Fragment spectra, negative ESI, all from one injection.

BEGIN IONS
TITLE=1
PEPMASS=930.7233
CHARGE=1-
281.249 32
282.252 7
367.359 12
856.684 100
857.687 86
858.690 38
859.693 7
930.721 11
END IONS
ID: PC 18:1_24:0, C50H98NO8P, [M+CH3COO]-; phosphatidylcholine by its class-specific fragments. tR 838 s.
Peaks: 281.249 C18H33O2-; 367.359 C24H47O2-; 930.721 precursor

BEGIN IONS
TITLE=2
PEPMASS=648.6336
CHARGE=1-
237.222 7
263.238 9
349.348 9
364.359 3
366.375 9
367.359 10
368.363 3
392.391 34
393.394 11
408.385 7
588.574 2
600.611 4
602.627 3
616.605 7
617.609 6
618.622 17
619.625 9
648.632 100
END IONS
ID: Cer 42:1;O2, C42H83NO3, [M-H]- (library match). (ceramide). tR 840 s.
Peaks: 237.222 C16H29O-; 263.238 C18H31O-; 349.348 C24H45O-; 366.375 C24H48NO-; 367.359 C24H47O2-; 392.391 C26H50NO-; 408.385 C26H50NO2-; 648.632 precursor

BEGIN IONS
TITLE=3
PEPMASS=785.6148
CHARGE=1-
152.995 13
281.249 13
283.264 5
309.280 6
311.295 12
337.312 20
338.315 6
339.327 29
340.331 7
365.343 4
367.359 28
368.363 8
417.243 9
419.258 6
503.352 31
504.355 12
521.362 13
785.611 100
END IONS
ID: [M-H]- of PA 42:1, C45H87O8P (rule-based lipid annotation). tR 840 s.
Peaks: 152.995 C3H6O5P-; 281.249 C18H33O2-; 283.264 C18H35O2-; 309.280 C20H37O2-; 311.295 C20H39O2-; 337.312 C22H41O2-; 339.327 C22H43O2-; 365.343 C24H45O2-; 367.359 C24H47O2-; 503.352 C27H52O6P-; 521.362 C27H54O7P-; 785.611 precursor
